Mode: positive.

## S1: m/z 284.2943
strong (>30%): 284.2949 [precursor]
medium (5-30%): 55.0548 [C4H7+] 57.0704 [C4H9+] 69.0702 [C5H9+] 70.0656 [C4H8N+] 83.0856 [C6H11+] 84.0809 [C5H10N+] 97.1013 [C7H13+] 261.8953
weak (<5%): 59.0174 71.0859 [C5H11+] 73.0287 77.9581 78.0311 81.0700 [C6H9+] 87.0139 89.0596 95.0855 [C7H11+] 116.9719 127.1502 171.0040 233.8995 238.8805 239.1496 266.2857 [C18H36N+ (H2O lost)]
ID: The ion is C18H38NO+. May be an in-source fragment. It comes off at 6.2 min.

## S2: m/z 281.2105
strong (>30%): 81.0701 [C6H9+] 85.1013 [C6H13+] 95.0856 [C7H11+] 113.0962 [C7H13O+] 151.1119 [C10H15O+]
medium (5-30%): 55.0184 55.0548 [C4H7+] 57.0704 [C4H9+] 67.0546 [C5H7+] 69.0703 [C5H9+] 71.0494 [C4H7O+] 71.0859 [C5H11+] 79.0545 [C6H7+] 82.0734 83.0858 [C6H11+] 91.0546 [C7H7+] 93.0699 [C7H9+] 96.0891 97.1014 [C7H13+] 105.0700 [C8H9+] 107.0857 [C8H11+] 109.1013 [C8H13+] 119.0859 [C9H11+] 121.1012 [C9H13+] 123.1166 [C9H15+] 125.0961 [C8H13O+] 133.1013 [C10H13+] 135.1168 [C10H15+] 147.1169 [C11H15+] 149.0963 [C10H13O+] 161.1322 [C12H17+] 165.1637 181.1230 217.1951 235.2057 263.2014 [C17H27O2+ (H2O lost)]
ID: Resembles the [M+H-H2O]+ spectrum of FA 18:2;O (m/z 279.2319); the precursor differs by +O -CH2. That gives C17H29O3+. The link is tentative. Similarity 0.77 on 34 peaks. It comes off at 4.4 min.

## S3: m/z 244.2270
strong (>30%): 62.0605 [C2H8NO+]
medium (5-30%): 57.0704 [C4H9+] 69.0704 [C5H9+] 71.0859 [C5H11+] 81.0702 [C6H9+] 95.0855 [C7H11+] 97.1011 [C7H13+] 109.1012 [C8H13+] 123.1166 [C9H15+] 202.0862 203.0907 227.2018 [C14H27O2+ (NH3 lost)] 244.2273 [precursor]
weak (<5%): 50.0302 55.0548 77.0058 83.0858 [C6H11+] 99.0799 102.0912 111.1177 191.1781 226.2182
ID: [M+H]+ of NAE 12:0, C14H29NO2 (rule-based lipid annotation). Branching and the place of the chain on the backbone are not determined. It comes off at 4.0 min.

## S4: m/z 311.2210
strong (>30%): 81.0699 [C6H9+] 95.0855 [C7H11+] 121.1012 [C9H13+] 247.2059 [C17H27O+ (CH2O2 + H2O lost)] 275.2002 [C18H27O2+ (2 H2O lost)] 293.2110 [C18H29O3+ (H2O lost)]
medium (5-30%): 55.0183 55.0549 [C4H7+] 57.0704 [C4H9+] 67.0546 [C5H7+] 69.0701 [C5H9+] 71.0859 79.0545 [C6H7+] 83.0856 [C6H11+] 85.0649 [C5H9O+] 93.0700 [C7H9+] 95.0492 [C6H7O+] 99.0806 [C6H11O+] 107.0855 [C8H11+] 109.1013 [C8H13+] 111.0439 119.0858 [C9H11+] 123.1168 [C9H15+] 125.0960 [C8H13O+] 133.1010 135.1170 [C10H15+] 137.0963 [C9H13O+] 139.1120 [C9H15O+] 147.1168 [C11H15+] 151.1120 [C10H15O+] 156.0118 156.0768 163.1129 [C11H15O+] 167.1072 [C10H15O2+] 265.2166 [C17H29O2+ (CH2O2 lost)] 279.2325
ID: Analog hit: bempedoic acid | CC(C)(CCCCCC(O)CCCCCC(C)(C)C(=O)O)C(=O)O | [M+H-2H2O]+ | delta +1.9793 | +O -CH2. Ion formula C18H31O4+. The formula is firmer than the structure. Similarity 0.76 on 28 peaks. It comes off at 4.1 min.

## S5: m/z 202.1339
strong (>30%): 202.1344 [precursor]
medium (5-30%): 161.1077 [C10H13N2+ (C2H3N lost)] 186.1018 [C11H12N3+ (CH4 lost)]
weak (<5%): 59.0608 [C2H7N2+] 88.0041 128.1429
ID: The ion is C12H16N3+. It comes off at 7.9 min.

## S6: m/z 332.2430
strong (>30%): 265.1796 [C16H25O3+ (CH9NO2 lost)] 297.2056 [C17H29O4+ (H2O + NH3 lost)]
medium (5-30%): 57.0704 [C4H9+] 67.0546 [C5H7+] 69.0703 [C5H9+] 81.0701 [C6H9+] 85.0650 [C5H9O+] 91.0542 [C7H7+] 93.0699 [C7H9+] 95.0491 [C6H7O+] 95.0853 [C7H11+] 97.1014 [C7H13+] 119.0855 [C9H11+] 123.1167 [C9H15+] 124.1201 125.0961 [C8H13O+] 137.0959 [C9H13O+] 202.1076 [C9H16NO4+] 219.1757 [C15H23O+] 247.1689 [C16H23O2+ (CH11NO3 lost)] 266.1834 287.1163
weak (<5%): 55.0548 58.0656 79.0543 83.0859 98.9843 105.0700 107.0857 115.0390 121.1016 135.1173 153.0910 163.1115 189.1129 269.1060
ID: C17H34NO5+; most likely C17H30O5 as [M+NH4]+. No structure assigned. It comes off at 3.7 min.

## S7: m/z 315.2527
strong (>30%): 149.0600
medium (5-30%): 67.0546 [C5H7+] 69.0703 [C5H9+] 71.0859 [C5H11+] 81.0701 [C6H9+] 93.0700 [C7H9+] 95.0856 [C7H11+] 99.0806 [C6H11O+] 105.0336 [C7H5O+] 107.0857 [C8H11+] 109.1013 [C8H13+] 121.1013 [C9H13+] 135.1170 [C10H15+] 150.0634 153.1275 [C10H17O+] 215.1645 217.1438 279.2315 [C18H31O2+ (2 H2O lost)]
weak (<5%): 55.0548 [C4H7+] 57.0704 [C4H9+] 79.0544 [C6H7+] 83.0858 [C6H11+] 85.0649 [C5H9O+] 97.0649 106.0864 123.1169 [C9H15+] 147.1171 [C11H15+] 165.1275 [C11H17O+] 261.2209 [C18H29O+ (3 H2O lost)] 280.2353
ID: Level 3: C18H34O4 | [M+H]+ | FA 18:1;O2 or isomer. Class: fatty acid. It comes off at 4.0 min.

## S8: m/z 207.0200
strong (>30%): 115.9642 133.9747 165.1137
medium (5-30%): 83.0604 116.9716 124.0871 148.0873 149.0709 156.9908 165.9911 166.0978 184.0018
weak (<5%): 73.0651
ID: No confident match or formula. It comes off at 6.6 min.

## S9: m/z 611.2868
strong (>30%): 611.2866 [precursor]
medium (5-30%): 421.2395 465.2281 537.2492 [C32H33N4O4+ (C3H6O2 lost)] 538.2589 [C34H36NO5+ (CH3N3O lost)] 565.2818 [C34H37N4O4+ (CH2O2 lost)] 567.2963 [C34H39N4O4+ (CO2 lost)]
weak (<5%): 50.9288 84.9998 201.8936 334.7971 466.2331 494.2677
ID: C35H39N4O6+; most likely C35H38N4O6 as [M+H]+. No structure assigned. Likely class: Tetrapyrroles and derivatives. It comes off at 4.5 min.
Possible structures for C35H38N4O6 [M+H]+ (probability): CCC1c2cc3[nH]c4c(c3C)C(=O)C(C(=O)O)c4c3nc(cc4[nH]c(cc(n2)C1C)c(C(C)=O)c4C)C(C)C3CCC(=O)OC 0.13; C=Cc1c(C)c2cc3nc(c(CC(=O)O)c4[nH]c(c(C)c5nc(cc1[nH]2)C(C)=C5CC)c(C)c4C(=O)O)C(CCC(=O)O)C3C 0.07; C=Cc1c(C)c2cc3nc(c(CC(=O)OC)c4nc(cc5[nH]c(cc1[nH]2)c(C)c5CC)C(C)=C4C(=O)O)C(CCC(=O)O)C3C 0.05; C=CC1=C(C)c2cc3nc(c(CC(=O)O)c4[nH]c(cc5[nH]c(cc1n2)c(C)c5CC)c(C)c4C(=O)O)C(CCC(=O)O)C3CC 0.04; CCC1=C(C)C2=NC1=CC1=NC(=C(CC(=O)O)C3=NC(=CC4=NC(=C2)C(CC)=C4C)C(C)C3CCC(=O)OC)C(C(=O)O)=C1C (in silico) 0.03; not listed 0.68

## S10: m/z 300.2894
strong (>30%): 300.2895 [precursor]
medium (5-30%): 57.0704 [C4H9+] 58.0656 [C3H8N+] 71.0860 [C5H11+] 104.0707 [C4H10NO2+] 282.2787 [C18H36NO+ (H2O lost)]
weak (<5%): 67.0546 [C5H7+] 69.0702 [C5H9+] 79.0542 [C6H7+] 81.0701 [C6H9+] 83.0856 [C6H11+] 85.1014 [C6H13+] 89.0597 93.0698 [C7H9+] 95.0856 [C7H11+] 97.1013 [C7H13+] 99.0801 [C6H11O+] 105.0700 [C8H9+] 107.0856 [C8H11+] 109.1011 [C8H13+] 117.0694 119.0855 [C9H11+] 121.1012 [C9H13+] 123.1169 [C9H15+] 131.0859 133.0863 133.1015 [C10H13+] 135.1169 [C10H15+] 140.1432 [C9H18N+] 145.1010 149.1322 [C11H17+] 173.1325 187.1115 255.1772 283.2049 284.0659
ID: The ion is C18H38NO2+. It comes off at 4.1 min.

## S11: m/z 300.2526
strong (>30%): 57.0704 [C4H9+] 58.0656 [C3H8N+] 104.0707 [C4H10NO2+]
medium (5-30%): 67.0546 [C5H7+] 69.0701 [C5H9+] 71.0859 [C5H11+] 81.0701 [C6H9+] 83.0857 [C6H11+] 85.1014 [C6H13+] 95.0856 [C7H11+] 97.1013 [C7H13+] 109.1016 [C8H13+] 119.0856 [C9H11+] 121.1012 [C9H13+] 123.1169 [C9H15+] 135.1169 [C10H15+] 191.1794 282.2791
weak (<5%): 89.0598 91.0542 [C7H7+] 93.0700 [C7H9+] 100.0757 107.0856 [C8H11+] 111.1169 [C8H15+] 113.0964 127.1120 133.1013 [C10H13+] 140.1435 147.1168 [C11H15+] 237.1849
ID: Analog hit: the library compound | CCCCCCCCCCCCC(=O)NC(CC(C)C)C(=O)O | [M+H]+ | delta -28.0313 | -C2H4. So [M+H]+ of C17H33NO3. Most simply C2H4 fewer (chain two carbons shorter), position undetermined. Treat the relationship as a lead only. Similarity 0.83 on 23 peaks. It comes off at 4.1 min.

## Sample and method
Source given for the study: environmental samples
Instrument: Q Exactive
Preparation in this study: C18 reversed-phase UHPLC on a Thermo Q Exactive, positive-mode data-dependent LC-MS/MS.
Study design: Untargeted LC-MS/MS metabolomics of environmental samples from the Earth Microbiome Project 500 (EMP500) sample set. The runs are samples spread over plates, plus blanks, washes and standard mixes.
Method: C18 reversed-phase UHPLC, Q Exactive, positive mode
Data set: EMP 500 Metabolomics
Keywords: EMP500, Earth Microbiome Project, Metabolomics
